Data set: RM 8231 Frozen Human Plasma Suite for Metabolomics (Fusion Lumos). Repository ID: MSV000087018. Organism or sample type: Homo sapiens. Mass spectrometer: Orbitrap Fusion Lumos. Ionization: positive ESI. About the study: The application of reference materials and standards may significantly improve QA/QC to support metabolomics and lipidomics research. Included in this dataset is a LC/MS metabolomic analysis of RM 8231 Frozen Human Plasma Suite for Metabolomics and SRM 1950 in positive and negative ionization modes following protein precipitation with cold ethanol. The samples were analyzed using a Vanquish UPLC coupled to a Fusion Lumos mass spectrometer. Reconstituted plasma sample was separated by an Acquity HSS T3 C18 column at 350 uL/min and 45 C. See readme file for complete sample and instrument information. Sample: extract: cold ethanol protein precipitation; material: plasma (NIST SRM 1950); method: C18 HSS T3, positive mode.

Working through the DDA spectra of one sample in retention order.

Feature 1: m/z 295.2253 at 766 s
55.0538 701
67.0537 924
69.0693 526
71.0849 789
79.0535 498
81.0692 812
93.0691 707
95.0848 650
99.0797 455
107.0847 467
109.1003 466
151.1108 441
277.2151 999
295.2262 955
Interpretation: Ion formula C18H31O3+; adduct and structure open. (p = 1.00).
Peak assignments: 55.0538 = C4H7+ | 67.0537 = C5H7+ | 69.0693 = C5H9+ | 71.0849 = C5H11+ | 79.0535 = C6H7+ | 81.0692 = C6H9+ | 93.0691 = C7H9+ | 95.0848 = C7H11+ | 99.0797 = C6H11O+ loss of C12H20O2 | 107.0847 = C8H11+ loss of C10H20O3 | 109.1003 = C8H13+ loss of C10H18O3 | 151.1108 = C10H15O+ loss of C8H16O2 | 277.2151 = C18H29O2+ loss of H2O | 295.2262 = C18H31O3+ precursor

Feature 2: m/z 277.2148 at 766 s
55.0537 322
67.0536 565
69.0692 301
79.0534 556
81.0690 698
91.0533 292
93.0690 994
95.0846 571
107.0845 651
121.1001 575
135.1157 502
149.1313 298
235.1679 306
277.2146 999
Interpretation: Ion formula C18H29O2+; adduct and structure open. (p = 1.00).
Peak assignments: 55.0537 = C4H7+ | 67.0536 = C5H7+ | 69.0692 = C5H9+ | 79.0534 = C6H7+ loss of C12H22O2 | 81.0690 = C6H9+ loss of C12H20O2 | 91.0533 = C7H7+ loss of C11H22O2 | 93.0690 = C7H9+ loss of C11H20O2 | 95.0846 = C7H11+ loss of C11H18O2 | 107.0845 = C8H11+ loss of C10H18O2 | 121.1001 = C9H13+ loss of C9H16O2 | 135.1157 = C10H15+ loss of C8H14O2 | 149.1313 = C11H17+ loss of C7H12O2 | 235.1679 = C15H23O2+ loss of C3H6 | 277.2146 = C18H29O2+ precursor

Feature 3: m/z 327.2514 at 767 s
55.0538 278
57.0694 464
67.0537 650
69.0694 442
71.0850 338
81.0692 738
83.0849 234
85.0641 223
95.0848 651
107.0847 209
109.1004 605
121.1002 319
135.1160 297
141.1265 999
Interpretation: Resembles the [M+H]+ spectrum of FA 18:2;O (m/z 297.2424); the precursor differs by +CH2O. (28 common, 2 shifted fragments) Ion C19H35O4+, neutral C19H34O4. The link is tentative.
Peak assignments: 55.0538 = C4H7+ | 57.0694 = C4H9+ | 67.0537 = C5H7+ | 69.0694 = C5H9+ | 71.0850 = C5H11+ | 81.0692 = C6H9+ | 83.0849 = C6H11+ | 85.0641 = C5H9O+ | 95.0848 = C7H11+ | 107.0847 = C8H11+ | 109.1004 = C8H13+ | 121.1002 = C9H13+ | 135.1160 = C10H15+ loss of C9H20O4 | 141.1265 = C9H17O+ loss of C10H18O3

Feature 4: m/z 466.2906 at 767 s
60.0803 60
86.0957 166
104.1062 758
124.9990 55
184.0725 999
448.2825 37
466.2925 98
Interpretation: Fragments are those of a lysophosphatidylcholine. Mass fits LPC 14:1, C22H44NO7P, as [M+H]+. The chain is known only by its carbons and double bonds.
Peak assignments: 60.0803 = C3H10N+ | 86.0957 = C5H12N+ | 104.1062 = C5H14NO+ | 124.9990 = C2H6O4P+ | 184.0725 = C5H15NO4P+ | 466.2925 = C22H45NO7P+ precursor

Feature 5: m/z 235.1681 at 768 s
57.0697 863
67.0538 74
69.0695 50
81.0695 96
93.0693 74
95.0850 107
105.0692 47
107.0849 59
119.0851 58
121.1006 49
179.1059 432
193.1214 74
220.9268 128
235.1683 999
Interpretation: Ion formula C15H23O2+; adduct and structure open. (p = 1.00) Possibly an in-source product of 2.
Peak assignments: 57.0697 = C4H9+ loss of C11H14O2 | 67.0538 = C5H7+ loss of C10H16O2 | 69.0695 = C5H9+ loss of C10H14O2 | 81.0695 = C6H9+ loss of C9H14O2 | 93.0693 = C7H9+ loss of C8H14O2 | 95.0850 = C7H11+ loss of C8H12O2 | 105.0692 = C8H9+ loss of C7H14O2 | 107.0849 = C8H11+ loss of C7H12O2 | 119.0851 = C9H11+ loss of C6H12O2 | 121.1006 = C9H13+ loss of C6H10O2 | 179.1059 = C11H15O2+ loss of C4H8 | 193.1214 = C12H17O2+ loss of C3H6 | 235.1683 = C15H23O2+ precursor

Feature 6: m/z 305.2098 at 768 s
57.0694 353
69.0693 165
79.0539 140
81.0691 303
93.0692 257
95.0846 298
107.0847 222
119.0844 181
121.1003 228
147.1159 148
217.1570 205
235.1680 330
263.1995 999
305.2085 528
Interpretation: Ion formula C19H29O3+; adduct and structure open. (p = 0.99).
Peak assignments: 57.0694 = C4H9+ | 69.0693 = C5H9+ | 79.0539 = C6H7+ | 81.0691 = C6H9+ | 93.0692 = C7H9+ | 95.0846 = C7H11+ | 107.0847 = C8H11+ loss of C11H18O3 | 119.0844 = C9H11+ loss of C10H18O3 | 121.1003 = C9H13+ loss of C10H16O3 | 147.1159 = C11H15+ loss of C8H14O3 | 217.1570 = C15H21O+ loss of C4H8O2 | 235.1680 = C15H23O2+ loss of C4H6O | 263.1995 = C17H27O2+ loss of C2H2O | 305.2085 = C19H29O3+ precursor

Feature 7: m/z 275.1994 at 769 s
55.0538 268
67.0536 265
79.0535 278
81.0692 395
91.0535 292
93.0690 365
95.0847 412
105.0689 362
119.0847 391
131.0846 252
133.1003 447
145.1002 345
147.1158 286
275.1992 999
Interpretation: Ion formula C18H27O2+; adduct and structure open. Likely class: Fatty Acyls. (p = 1.00).
Peak assignments: 55.0538 = C4H7+ | 67.0536 = C5H7+ | 79.0535 = C6H7+ loss of C12H20O2 | 81.0692 = C6H9+ loss of C12H18O2 | 91.0535 = C7H7+ loss of C11H20O2 | 93.0690 = C7H9+ loss of C11H18O2 | 95.0847 = C7H11+ loss of C11H16O2 | 105.0689 = C8H9+ loss of C10H18O2 | 119.0847 = C9H11+ loss of C9H16O2 | 131.0846 = C10H11+ loss of C8H16O2 | 133.1003 = C10H13+ loss of C8H14O2 | 145.1002 = C11H13+ loss of C7H14O2 | 147.1158 = C11H15+ loss of C7H12O2 | 275.1992 = C18H27O2+ precursor

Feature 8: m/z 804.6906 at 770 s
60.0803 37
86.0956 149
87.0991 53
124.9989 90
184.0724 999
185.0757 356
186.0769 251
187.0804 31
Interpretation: Not annotated.
